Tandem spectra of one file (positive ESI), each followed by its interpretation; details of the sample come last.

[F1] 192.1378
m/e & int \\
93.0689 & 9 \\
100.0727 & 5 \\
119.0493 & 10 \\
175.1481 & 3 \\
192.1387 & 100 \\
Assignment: Composition C12H18NO+; not identified further. Retention 4.2 min.
Annotated peaks: 93.0689 C7H9+ (loss of C5H9NO); 119.0493 C8H7O+ (loss of C4H11N); 192.1387 C12H18NO+ precursor

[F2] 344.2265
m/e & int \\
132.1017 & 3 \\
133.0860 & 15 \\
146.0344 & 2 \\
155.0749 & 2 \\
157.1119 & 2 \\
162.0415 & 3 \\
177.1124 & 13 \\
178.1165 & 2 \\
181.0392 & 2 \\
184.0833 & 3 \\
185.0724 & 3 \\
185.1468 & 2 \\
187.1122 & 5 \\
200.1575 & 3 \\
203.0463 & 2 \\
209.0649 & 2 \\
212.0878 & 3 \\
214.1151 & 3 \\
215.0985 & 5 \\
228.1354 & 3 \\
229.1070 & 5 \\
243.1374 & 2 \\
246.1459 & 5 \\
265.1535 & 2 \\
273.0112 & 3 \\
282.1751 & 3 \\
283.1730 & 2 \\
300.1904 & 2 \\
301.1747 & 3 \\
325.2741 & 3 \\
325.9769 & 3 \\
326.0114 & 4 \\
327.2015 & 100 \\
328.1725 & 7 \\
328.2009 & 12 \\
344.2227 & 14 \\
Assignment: heptaethylene glycol, OCCOCCOCCOCCOCCOCCOCCO; C14H30O8, [M+NH4]+. No standard was run. Retention 2.3 min.
Annotated peaks: 133.0860 C6H13O3+ (piece *CCOCCOCCO); 177.1124 C8H17O4+ (piece *CCOCCOCCOCCO); 187.1122 C13H15O+; 327.2015 C14H31O8+ (loss of NH3)
Possible structures for C14H30O8 [M+NH4]+ (probability): heptaethylene glycol, OCCOCCOCCOCCOCCOCCOCCO, p=90%; none of these, p=10%

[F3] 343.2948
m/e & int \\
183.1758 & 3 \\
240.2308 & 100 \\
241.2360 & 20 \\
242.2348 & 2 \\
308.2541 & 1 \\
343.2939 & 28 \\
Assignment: Composition C19H39N2O3+; not identified further. Likely class: Carboxylic acids and derivatives. Retention 4.7 min.
Annotated peaks: 240.2308 C15H30NO+; 343.2939 C19H39N2O3+ precursor

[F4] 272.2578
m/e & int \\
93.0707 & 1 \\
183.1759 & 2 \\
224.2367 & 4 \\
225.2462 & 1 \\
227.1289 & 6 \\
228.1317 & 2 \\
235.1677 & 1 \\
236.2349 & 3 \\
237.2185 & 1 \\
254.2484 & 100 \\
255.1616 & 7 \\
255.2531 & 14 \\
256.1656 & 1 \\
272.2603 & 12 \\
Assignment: Ion C16H34NO2+, likely [M+H]+ of C16H33NO2; structure open. Retention 4.9 min.
Annotated peaks: 224.2367 C15H30N+ (loss of CH4O2); 254.2484 C16H32NO+ (loss of H2O); 272.2603 C16H34NO2+ precursor

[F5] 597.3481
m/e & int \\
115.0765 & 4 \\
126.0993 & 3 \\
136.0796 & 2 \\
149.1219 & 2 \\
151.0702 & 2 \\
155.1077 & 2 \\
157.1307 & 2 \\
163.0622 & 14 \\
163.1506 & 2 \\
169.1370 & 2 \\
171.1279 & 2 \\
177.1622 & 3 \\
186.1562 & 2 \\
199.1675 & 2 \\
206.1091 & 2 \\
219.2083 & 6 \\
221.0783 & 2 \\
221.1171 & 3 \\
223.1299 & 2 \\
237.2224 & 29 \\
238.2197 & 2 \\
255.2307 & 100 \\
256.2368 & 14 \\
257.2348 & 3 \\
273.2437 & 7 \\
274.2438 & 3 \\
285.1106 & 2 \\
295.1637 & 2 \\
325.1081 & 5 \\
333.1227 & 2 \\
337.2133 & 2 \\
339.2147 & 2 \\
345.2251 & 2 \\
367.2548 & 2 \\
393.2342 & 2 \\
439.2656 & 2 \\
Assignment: Ion C28H53O13+, likely [M+H]+ of C28H52O13; structure open. Retention 4.4 min.
Annotated peaks: 237.2224 C16H29O+; 255.2307 C16H31O2+; 273.2437 C16H33O3+; 325.1081 C19H17O5+

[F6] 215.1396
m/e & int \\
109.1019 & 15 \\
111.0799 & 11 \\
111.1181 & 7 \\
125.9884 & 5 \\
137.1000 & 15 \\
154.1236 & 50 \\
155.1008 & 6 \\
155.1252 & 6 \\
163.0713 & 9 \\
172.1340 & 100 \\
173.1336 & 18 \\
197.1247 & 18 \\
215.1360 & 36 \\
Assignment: Ion C10H19N2O3+, likely [M+H]+ of C10H18N2O3; structure open. Retention 2.6 min.
Annotated peaks: 109.1019 C8H13+; 111.0799 C7H11O+; 154.1236 C9H16NO+ (loss of CH3NO2); 172.1340 C9H18NO2+ (loss of HNCO); 215.1360 C10H19N2O3+ precursor
Possible structures for C10H18N2O3 [M+H]+ (probability): Dethiobiotin, CC1NC(=O)NC1CCCCCC(=O)O, p=38%; 2-[1-[(carbamoylamino)methyl]cyclohexyl]acetic acid, NC(=O)NCC1(CC(=O)O)CCCCC1, p=16%; none of these, p=46%

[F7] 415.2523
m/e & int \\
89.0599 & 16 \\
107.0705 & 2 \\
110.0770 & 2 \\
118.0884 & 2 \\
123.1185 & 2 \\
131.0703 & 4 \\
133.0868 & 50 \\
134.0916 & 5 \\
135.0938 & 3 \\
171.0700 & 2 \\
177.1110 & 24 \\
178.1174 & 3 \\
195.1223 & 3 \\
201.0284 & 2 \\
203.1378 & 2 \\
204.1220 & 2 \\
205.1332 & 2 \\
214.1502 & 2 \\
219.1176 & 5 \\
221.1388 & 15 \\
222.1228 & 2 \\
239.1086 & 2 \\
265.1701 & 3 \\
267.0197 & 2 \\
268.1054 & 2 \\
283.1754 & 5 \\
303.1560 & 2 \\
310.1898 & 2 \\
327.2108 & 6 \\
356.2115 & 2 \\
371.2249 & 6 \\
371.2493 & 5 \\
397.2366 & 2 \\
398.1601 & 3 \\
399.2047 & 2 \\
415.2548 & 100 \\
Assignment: [M+H]+ of C18H38O10. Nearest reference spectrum Nonaethylene glycol, OCCOCCOCCOCCOCCOCCOCCOCCOCCO; the fit is partial, so an isomer is as likely. Retention 2.6 min.
Annotated peaks: 89.0599 C4H9O2+; 107.0705 C4H11O3+; 131.0703 C6H11O3+; 133.0868 C6H13O3+; 177.1110 C8H17O4+; 195.1223 C8H19O5+; 221.1388 C10H21O5+; 283.1754 C12H27O7+; 371.2249 C16H35O9+ (loss of C2H4O); 415.2548 C18H39O10+ precursor

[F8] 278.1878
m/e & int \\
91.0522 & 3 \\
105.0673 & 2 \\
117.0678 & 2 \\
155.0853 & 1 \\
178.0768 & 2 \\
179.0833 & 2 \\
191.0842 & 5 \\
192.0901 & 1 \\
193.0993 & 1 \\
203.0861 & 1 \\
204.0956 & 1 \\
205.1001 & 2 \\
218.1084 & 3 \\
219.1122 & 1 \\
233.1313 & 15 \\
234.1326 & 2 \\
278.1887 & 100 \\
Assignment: Composition C20H24N+; not identified further. Likely class: Dibenzocycloheptenes. Retention 4.1 min.
Annotated peaks: 155.0853 C12H11+; 191.0842 C15H11+ (loss of C5H13N); 193.0993 C15H13+ (loss of C5H11N); 205.1001 C16H13+ (loss of C4H11N); 233.1313 C18H17+ (loss of C2H7N); 278.1887 C20H24N+ precursor

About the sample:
Organism: Homo sapiens
Instrument: maXis
Preparation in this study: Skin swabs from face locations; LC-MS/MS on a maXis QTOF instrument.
Time: day 14, 88 hours after use
Treatment: Colgate facial cleanser
Material: facial skin swab
Data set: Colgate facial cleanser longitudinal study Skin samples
Tags: Facial cleanser, skin, temporal
Repository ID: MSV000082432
